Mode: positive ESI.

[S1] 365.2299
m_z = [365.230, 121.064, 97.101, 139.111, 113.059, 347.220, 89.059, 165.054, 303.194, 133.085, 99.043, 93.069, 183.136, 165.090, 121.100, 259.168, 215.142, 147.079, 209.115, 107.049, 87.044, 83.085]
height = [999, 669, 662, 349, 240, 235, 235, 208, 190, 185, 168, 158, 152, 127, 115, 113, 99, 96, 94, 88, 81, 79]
ann = ["C21H33O5+ precursor", "C8H9O+", "C7H13+", "C9H15O+", "C6H9O2+", "C21H31O4+ (loss of H2O)", "", "C9H9O3+", "C19H27O3+ (loss of C2H6O2)", "", "C5H7O2+", "C7H9+", "C11H19O2+", "C10H13O2+", "C9H13+", "C17H23O2+", "C15H19O+", "C10H11O+", "C12H17O3+", "C7H7O+", "C4H7O2+", "C6H11+"]
Assignment: Composition C21H33O5+; not identified further. Confidence 0.99. RT 8.4 min.

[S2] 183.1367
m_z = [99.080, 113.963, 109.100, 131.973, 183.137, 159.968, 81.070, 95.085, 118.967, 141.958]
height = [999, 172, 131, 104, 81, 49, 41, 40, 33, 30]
ann = ["C6H11O+ (loss of C5H8O)", "", "C8H13+ (loss of C3H6O2)", "", "C11H19O2+ precursor", "", "C6H9+", "C7H11+ (loss of C4H8O2)", "", ""]
Assignment: Composition C11H19O2+; not identified further. Confidence 0.99. RT 8.3 min.

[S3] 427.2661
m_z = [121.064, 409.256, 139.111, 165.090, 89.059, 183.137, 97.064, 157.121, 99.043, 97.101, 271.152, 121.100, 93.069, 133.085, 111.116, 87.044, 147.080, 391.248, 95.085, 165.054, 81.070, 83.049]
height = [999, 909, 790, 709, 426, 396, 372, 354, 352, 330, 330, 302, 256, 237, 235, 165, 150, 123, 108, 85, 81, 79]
ann = ["C8H9O+", "C23H37O6+ (loss of H2O)", "C9H15O+", "C10H13O2+", "C4H9O2+", "C11H19O2+", "C6H9O+", "C9H17O2+", "C5H7O2+", "C7H13+", "C14H23O5+", "C9H13+", "C7H9+", "C6H13O3+", "C8H15+", "C4H7O2+", "C10H11O+", "", "C7H11+", "C9H9O3+", "C6H9+", "C5H7O+"]
Assignment: Composition C23H39O7+; not identified further. Confidence 0.99. RT 8.3 min.

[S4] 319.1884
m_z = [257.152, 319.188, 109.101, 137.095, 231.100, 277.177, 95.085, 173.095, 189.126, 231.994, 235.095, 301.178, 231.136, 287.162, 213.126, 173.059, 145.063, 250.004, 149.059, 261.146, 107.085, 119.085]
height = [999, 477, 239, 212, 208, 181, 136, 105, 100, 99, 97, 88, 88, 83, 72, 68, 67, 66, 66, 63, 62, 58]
ann = ["C17H21O2+ (loss of C2H6O2)", "C19H27O4+ precursor", "C8H13+", "C9H13O+", "C14H15O3+ (loss of C5H12O)", "C17H25O3+ (loss of C2H2O)", "C7H11+", "C12H13O+", "C13H17O+", "", "C13H15O4+ (loss of C6H12)", "C19H25O3+ (loss of H2O)", "C15H19O2+ (loss of C4H8O2)", "C18H23O3+ (loss of CH4O)", "C15H17O+", "C11H9O2+", "C10H9O+", "", "C9H9O2+", "C16H21O3+ (loss of C3H6O)", "C8H11+", "C9H11+"]
Assignment: Composition C19H27O4+; not identified further. Confidence 1.00. RT 8.2 min.

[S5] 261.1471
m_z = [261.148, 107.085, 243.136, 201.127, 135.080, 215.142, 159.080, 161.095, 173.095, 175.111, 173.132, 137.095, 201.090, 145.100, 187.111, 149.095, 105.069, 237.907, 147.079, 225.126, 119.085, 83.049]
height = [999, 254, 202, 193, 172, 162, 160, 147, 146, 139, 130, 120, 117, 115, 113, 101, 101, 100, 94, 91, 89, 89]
ann = ["C16H21O3+ precursor", "C8H11+", "C16H19O2+ (loss of H2O)", "C14H17O+ (loss of C2H4O2)", "C9H11O+", "C15H19O+ (loss of CH2O2)", "C11H11O+", "C11H13O+", "C12H13O+ (loss of C4H8O2)", "C12H15O+ (loss of C4H6O2)", "C13H17+ (loss of C3H4O3)", "C9H13O+", "C13H13O2+ (loss of C3H8O)", "C11H13+", "C13H15O+ (loss of C3H6O2)", "C10H13O+", "C8H9+", "", "C10H11O+", "C16H17O+ (loss of 2 H2O)", "C9H11+", "C5H7O+"]
Assignment: Composition C16H21O3+; not identified further. Confidence 1.00. RT 8.1 min.

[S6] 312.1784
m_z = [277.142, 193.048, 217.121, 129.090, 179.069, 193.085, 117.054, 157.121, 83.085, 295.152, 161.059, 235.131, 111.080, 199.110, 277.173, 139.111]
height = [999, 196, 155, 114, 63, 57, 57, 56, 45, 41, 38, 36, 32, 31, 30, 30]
ann = ["C16H21O4+ (loss of H2O + NH3)", "", "C14H17O2+ (loss of C2H9NO3)", "C7H13O2+", "C10H11O3+", "C11H13O3+", "C5H9O3+", "C9H17O2+", "C6H11+", "C16H23O5+ (loss of NH3)", "", "", "", "", "", ""]
Assignment: C16H26NO5+; most likely C16H22O5 as [M+NH4]+. No structure assigned. Confidence 0.98. RT 8.4 min.

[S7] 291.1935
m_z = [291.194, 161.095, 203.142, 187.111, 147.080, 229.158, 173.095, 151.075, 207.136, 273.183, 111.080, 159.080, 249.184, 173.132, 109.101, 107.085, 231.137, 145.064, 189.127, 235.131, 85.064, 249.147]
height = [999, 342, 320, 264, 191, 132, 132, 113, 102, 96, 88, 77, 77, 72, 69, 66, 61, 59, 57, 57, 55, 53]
ann = ["C18H27O3+ precursor", "C11H13O+", "C14H19O+ (loss of C4H8O2)", "C13H15O+", "C10H11O+", "C16H21O+ (loss of C2H6O2)", "C12H13O+", "C9H11O2+", "C13H19O2+ (loss of C5H8O)", "C18H25O2+ (loss of H2O)", "C7H11O+", "C11H11O+", "", "C13H17+", "C8H13+", "C8H11+", "C15H19O2+ (loss of C3H8O)", "C10H9O+", "C13H17O+", "C14H19O3+ (loss of C4H8)", "C5H9O+", "C15H21O3+ (loss of C3H6)"]
Assignment: Composition C18H27O3+; not identified further. Confidence 1.00. RT 8.1 min.

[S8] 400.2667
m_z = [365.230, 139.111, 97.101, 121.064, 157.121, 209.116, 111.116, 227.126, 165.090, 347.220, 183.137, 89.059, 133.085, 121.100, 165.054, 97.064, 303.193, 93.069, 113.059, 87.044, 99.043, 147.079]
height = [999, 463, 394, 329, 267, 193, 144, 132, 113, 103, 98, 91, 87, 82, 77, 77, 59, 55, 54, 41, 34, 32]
ann = ["C21H33O5+ (loss of H2O + NH3)", "C9H15O+", "C7H13+", "C8H9O+", "C9H17O2+", "C12H17O3+", "C8H15+", "C12H19O4+", "C10H13O2+", "C21H31O4+ (loss of 2 H2O + NH3)", "C11H19O2+", "", "", "C9H13+", "C9H9O3+", "C6H9O+", "C19H27O3+ (loss of C2H11NO3)", "C7H9+", "C6H9O2+", "C4H7O2+", "", ""]
Assignment: Composition C21H38NO6+; not identified further. Confidence 0.99. RT 8.4 min.

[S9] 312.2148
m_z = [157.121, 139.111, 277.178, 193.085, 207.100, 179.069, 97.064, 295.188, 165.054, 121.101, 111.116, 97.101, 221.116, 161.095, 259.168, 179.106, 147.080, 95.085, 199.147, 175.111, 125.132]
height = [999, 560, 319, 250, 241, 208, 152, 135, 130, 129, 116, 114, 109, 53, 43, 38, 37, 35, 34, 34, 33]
ann = ["C9H17O2+", "C9H15O+", "C17H25O3+ (loss of H2O + NH3)", "", "", "", "C6H9O+", "C17H27O4+ (loss of NH3)", "C9H9O3+", "C9H13+", "C8H15+", "C7H13+", "", "C11H13O+", "C17H23O2+ (loss of 2 H2O + NH3)", "", "", "", "", "", ""]
Assignment: C17H30NO4+; most likely C17H26O4 as [M+NH4]+. No structure assigned. Confidence 1.00. RT 8.3 min.
Ranked candidates for C17H26O4 [M+NH4]+: 6-Gingerol, CCCCCC(O)CC(=O)CCc1ccc(O)c(OC)c1 0.12 | none of these 0.88

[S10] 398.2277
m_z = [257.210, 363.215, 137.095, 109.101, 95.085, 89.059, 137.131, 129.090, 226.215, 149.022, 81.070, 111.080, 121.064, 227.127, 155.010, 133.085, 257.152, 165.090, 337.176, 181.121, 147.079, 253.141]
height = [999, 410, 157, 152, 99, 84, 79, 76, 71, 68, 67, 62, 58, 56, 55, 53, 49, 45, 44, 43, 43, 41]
ann = ["C15H29O3+", "", "C9H13O+", "C8H13+", "C7H11+", "C4H9O2+", "C10H17+", "C7H13O2+", "C14H28NO+", "C8H5O3+", "C6H9+", "C7H11O+", "C8H9O+", "", "C3H8O5P+", "C6H13O3+", "", "C10H13O2+", "C15H30O6P+ (loss of C2H7NO)", "C11H17O2+", "C10H11O+", "C14H21O4+"]
Assignment: Fragments are those of a lysophosphatidylethanolamine. Mass fits LPE 12:0, C17H36NO7P, as [M+H]+. RT 8.4 min.

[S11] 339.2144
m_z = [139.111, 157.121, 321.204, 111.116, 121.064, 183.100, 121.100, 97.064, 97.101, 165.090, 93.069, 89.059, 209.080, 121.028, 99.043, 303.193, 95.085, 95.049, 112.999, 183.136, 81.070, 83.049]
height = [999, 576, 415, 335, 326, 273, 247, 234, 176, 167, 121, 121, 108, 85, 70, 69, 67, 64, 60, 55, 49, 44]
ann = ["C9H15O+", "C9H17O2+", "C19H29O4+ (loss of H2O)", "C8H15+", "C8H9O+", "C10H15O3+", "C9H13+", "C6H9O+", "C7H13+", "C10H13O2+", "C7H9+", "", "C11H13O4+", "C7H5O2+", "C5H7O2+", "C19H27O3+ (loss of 2 H2O)", "C7H11+", "C6H7O+", "", "C11H19O2+", "C6H9+", "C5H7O+"]
Assignment: Composition C19H31O5+; not identified further. Confidence 1.00. RT 8.4 min.

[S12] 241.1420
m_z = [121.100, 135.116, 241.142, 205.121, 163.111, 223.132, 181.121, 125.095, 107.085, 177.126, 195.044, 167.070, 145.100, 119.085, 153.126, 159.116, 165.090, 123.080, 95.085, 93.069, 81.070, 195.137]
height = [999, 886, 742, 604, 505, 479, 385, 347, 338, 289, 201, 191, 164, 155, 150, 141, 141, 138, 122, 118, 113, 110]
ann = ["C9H13+", "C10H15+", "C13H21O4+ precursor", "C13H17O2+ (loss of 2 H2O)", "C11H15O+ (loss of C2H6O3)", "C13H19O3+ (loss of H2O)", "C11H17O2+ (loss of C2H4O2)", "", "C8H11+", "C12H17O+ (loss of CH2O2 + H2O)", "", "C9H11O3+ (loss of C4H10O)", "C11H13+ (loss of C2H8O4)", "C9H11+", "", "C12H15+ (loss of CH6O4)", "C10H13O2+ (loss of C3H8O2)", "C8H11O+", "C7H11+", "C7H9+", "C6H9+", ""]
Assignment: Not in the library, but it fragments like 12-hydroxyjasmonic acid (O=C(O)CC1CCC(=O)C1CC=CCCO) offset by +14.0157 = +CH2. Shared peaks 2, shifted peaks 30. Formula C13H20O4, [M+H]+. Treat the relationship as a lead only. RT 8.1 min.

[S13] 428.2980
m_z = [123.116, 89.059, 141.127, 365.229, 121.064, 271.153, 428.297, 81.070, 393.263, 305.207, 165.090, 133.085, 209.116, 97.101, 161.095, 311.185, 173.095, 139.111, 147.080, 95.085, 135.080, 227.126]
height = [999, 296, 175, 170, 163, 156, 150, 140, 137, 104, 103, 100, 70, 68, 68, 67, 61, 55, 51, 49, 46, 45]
ann = ["C9H15+", "", "C9H17O+", "C21H33O5+ (loss of C2H9NO)", "C8H9O+", "C14H23O5+", "C23H42NO6+ precursor", "C6H9+", "", "", "C10H13O2+", "", "C12H17O3+", "C7H13+", "C11H13O+", "", "C12H13O+", "C9H15O+", "C10H11O+", "C7H11+", "C9H11O+", "C12H19O4+"]
Assignment: C23H42NO6+; most likely C23H38O6 as [M+NH4]+. No structure assigned. Confidence 0.96. RT 8.2 min.

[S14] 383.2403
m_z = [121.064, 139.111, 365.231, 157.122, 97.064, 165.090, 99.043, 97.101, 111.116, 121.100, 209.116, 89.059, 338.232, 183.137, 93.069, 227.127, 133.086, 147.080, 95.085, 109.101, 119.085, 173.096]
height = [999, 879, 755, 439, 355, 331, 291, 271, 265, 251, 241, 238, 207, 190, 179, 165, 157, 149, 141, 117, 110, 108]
ann = ["C8H9O+", "C9H15O+", "C21H33O5+ (loss of H2O)", "C9H17O2+", "C6H9O+", "C10H13O2+", "C5H7O2+", "C7H13+", "C8H15+", "C9H13+", "C12H17O3+", "", "", "C11H19O2+", "C7H9+", "C12H19O4+", "", "C10H11O+", "C7H11+", "C8H13+", "C9H11+", ""]
Assignment: Composition C21H35O6+; not identified further. Confidence 0.98. RT 8.2 min.

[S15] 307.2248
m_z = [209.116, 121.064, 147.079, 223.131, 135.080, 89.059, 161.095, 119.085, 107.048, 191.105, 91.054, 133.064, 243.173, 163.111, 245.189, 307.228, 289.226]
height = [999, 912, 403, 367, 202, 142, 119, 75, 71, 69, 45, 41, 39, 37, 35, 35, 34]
ann = ["C12H17O3+ (loss of C7H14)", "C8H9O+", "C10H11O+", "C13H19O3+ (loss of C6H12)", "C9H11O+", "", "C11H13O+", "C9H11+", "C7H7O+", "C12H15O2+", "C7H7+", "C9H9O+", "", "", "", "C19H31O3+ precursor", ""]
Assignment: Composition C19H31O3+; not identified further. Confidence 1.00. RT 8.3 min.

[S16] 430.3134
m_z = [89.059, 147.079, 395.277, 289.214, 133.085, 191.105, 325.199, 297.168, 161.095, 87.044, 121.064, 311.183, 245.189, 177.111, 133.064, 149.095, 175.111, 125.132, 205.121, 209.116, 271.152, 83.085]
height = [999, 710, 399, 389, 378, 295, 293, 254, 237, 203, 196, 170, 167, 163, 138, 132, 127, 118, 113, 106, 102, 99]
ann = ["", "C10H11O+", "C23H39O5+ (loss of H2O + NH3)", "", "", "C12H15O2+", "", "", "C11H13O+", "C4H7O2+", "C8H9O+", "", "", "", "C9H9O+", "C10H13O+", "C12H15O+", "C9H17+", "C13H17O2+", "C12H17O3+", "C14H23O5+", "C6H11+"]
Assignment: C23H44NO6+; most likely C23H40O6 as [M+NH4]+. No structure assigned. Confidence 0.99. RT 8.4 min.

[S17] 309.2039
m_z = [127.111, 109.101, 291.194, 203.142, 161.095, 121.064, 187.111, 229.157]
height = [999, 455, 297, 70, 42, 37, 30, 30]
ann = ["C8H15O+", "C8H13+", "C18H27O3+ (loss of H2O)", "C14H19O+", "C11H13O+", "", "", ""]
Assignment: Composition C18H29O4+; not identified further. Confidence 0.99. RT 8.1 min.

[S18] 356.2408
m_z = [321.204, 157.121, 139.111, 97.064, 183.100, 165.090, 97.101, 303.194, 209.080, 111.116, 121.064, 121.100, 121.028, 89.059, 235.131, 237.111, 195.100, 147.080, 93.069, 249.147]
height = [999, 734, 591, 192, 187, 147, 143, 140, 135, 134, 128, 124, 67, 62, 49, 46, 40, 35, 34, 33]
ann = ["C19H29O4+ (loss of H2O + NH3)", "C9H17O2+", "C9H15O+", "C6H9O+", "C10H15O3+", "C10H13O2+", "C7H13+", "C19H27O3+ (loss of 2 H2O + NH3)", "", "C8H15+", "C8H9O+", "C9H13+", "C7H5O2+", "", "", "", "C11H15O3+", "", "", ""]
Assignment: C19H34NO5+; most likely C19H30O5 as [M+NH4]+. No structure assigned. Class: Organooxygen compounds. Confidence 0.95. RT 8.1 min.

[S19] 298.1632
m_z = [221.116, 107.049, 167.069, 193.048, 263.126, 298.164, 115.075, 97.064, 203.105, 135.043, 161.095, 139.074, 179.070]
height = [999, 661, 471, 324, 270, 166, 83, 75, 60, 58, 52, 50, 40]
ann = ["C13H17O3+ (loss of C2H7NO2)", "C7H7O+", "C9H11O3+", "", "C15H19O4+ (loss of H2O + NH3)", "C15H24NO5+ precursor", "C6H11O2+", "C6H9O+", "C13H15O2+ (loss of C2H9NO3)", "C8H7O2+", "C11H13O+", "C8H11O2+", "C10H11O3+"]
Assignment: C15H24NO5+; most likely C15H20O5 as [M+NH4]+. No structure assigned. Confidence 0.98. RT 8.0 min.

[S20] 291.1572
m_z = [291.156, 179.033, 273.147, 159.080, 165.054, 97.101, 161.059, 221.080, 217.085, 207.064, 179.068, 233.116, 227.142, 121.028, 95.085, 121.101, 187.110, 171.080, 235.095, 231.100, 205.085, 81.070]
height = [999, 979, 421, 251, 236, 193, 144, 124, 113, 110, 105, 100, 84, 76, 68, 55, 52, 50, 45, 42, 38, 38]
ann = ["C17H23O4+ precursor", "C9H7O4+", "C17H21O3+ (loss of H2O)", "C11H11O+", "C9H9O3+", "C7H13+", "C10H9O2+", "C12H13O4+ (loss of C5H10)", "C13H13O3+ (loss of C4H10O)", "C11H11O4+ (loss of C6H12)", "", "C14H17O3+ (loss of C3H6O)", "C16H19O+ (loss of CH2O2 + H2O)", "C7H5O2+", "C7H11+", "C9H13+", "C13H15O+", "C12H11O+", "C13H15O4+ (loss of C4H8)", "C14H15O3+ (loss of C3H8O)", "", ""]
Assignment: Composition C17H23O4+; not identified further. Confidence 0.98. RT 8.3 min.

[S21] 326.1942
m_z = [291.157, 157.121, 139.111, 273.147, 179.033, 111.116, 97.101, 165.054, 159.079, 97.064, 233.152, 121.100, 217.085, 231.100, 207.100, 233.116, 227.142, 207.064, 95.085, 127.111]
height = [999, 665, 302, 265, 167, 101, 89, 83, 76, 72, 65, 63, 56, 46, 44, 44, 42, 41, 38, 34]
ann = ["C17H23O4+ (loss of H2O + NH3)", "C9H17O2+", "C9H15O+", "C17H21O3+ (loss of 2 H2O + NH3)", "C9H7O4+", "C8H15+", "C7H13+", "C9H9O3+", "C11H11O+", "C6H9O+", "C15H21O2+ (loss of C2H7NO3)", "C9H13+", "", "C14H15O3+ (loss of C3H13NO2)", "C12H15O3+", "C14H17O3+ (loss of C3H11NO2)", "C16H19O+ (loss of CH9NO4)", "", "", ""]
Assignment: Composition C17H28NO5+; not identified further. Confidence 0.99. RT 8.3 min.

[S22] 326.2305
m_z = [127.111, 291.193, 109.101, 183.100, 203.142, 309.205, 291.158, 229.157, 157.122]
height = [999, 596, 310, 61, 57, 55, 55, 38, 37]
ann = ["C8H15O+", "C18H27O3+ (loss of H2O + NH3)", "C8H13+", "C10H15O3+", "", "C18H29O4+ (loss of NH3)", "", "", ""]
Assignment: Composition C18H32NO4+; not identified further. Confidence 1.00. RT 8.2 min.

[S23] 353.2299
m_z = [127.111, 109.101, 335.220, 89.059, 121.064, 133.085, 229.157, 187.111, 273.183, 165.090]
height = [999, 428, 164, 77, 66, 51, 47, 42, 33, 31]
ann = ["C8H15O+", "C8H13+", "C20H31O4+ (loss of H2O)", "", "C8H9O+", "", "", "C13H15O+", "", ""]
Assignment: Composition C20H33O5+; not identified further. Confidence 1.00. RT 8.2 min.

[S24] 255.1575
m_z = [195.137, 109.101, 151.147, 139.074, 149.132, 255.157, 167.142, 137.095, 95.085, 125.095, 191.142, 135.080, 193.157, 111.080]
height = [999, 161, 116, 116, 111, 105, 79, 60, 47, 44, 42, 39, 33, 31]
ann = ["C12H19O2+ (loss of C2H4O2)", "C8H13+", "C11H19+", "C8H11O2+", "C11H17+", "C14H23O4+ precursor", "C11H19O+ (loss of C3H4O3)", "C9H13O+", "C7H11+", "C8H13O+", "C13H19O+ (loss of CH2O2 + H2O)", "", "", ""]
Assignment: Composition C14H23O4+; not identified further. Confidence 0.99. RT 8.2 min.

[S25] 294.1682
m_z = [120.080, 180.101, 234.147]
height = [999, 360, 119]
ann = ["C8H10N+", "C10H14NO2+", "C14H20NO2+ (loss of C2H4O2)"]
Assignment: Composition C16H24NO4+; not identified further. Confidence 1.00. RT 8.1 min.

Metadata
Source given for the study: environmental samples
Acquired on: Q Exactive
Study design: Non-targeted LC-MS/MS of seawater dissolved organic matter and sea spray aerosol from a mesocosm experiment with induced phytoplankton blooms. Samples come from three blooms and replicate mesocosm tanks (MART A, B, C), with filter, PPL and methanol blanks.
Sample: bloom: 3; extract: PPL solid-phase extraction; material: seawater dissolved organic matter; setting: BEAST 2018 mesocosm experiment
Data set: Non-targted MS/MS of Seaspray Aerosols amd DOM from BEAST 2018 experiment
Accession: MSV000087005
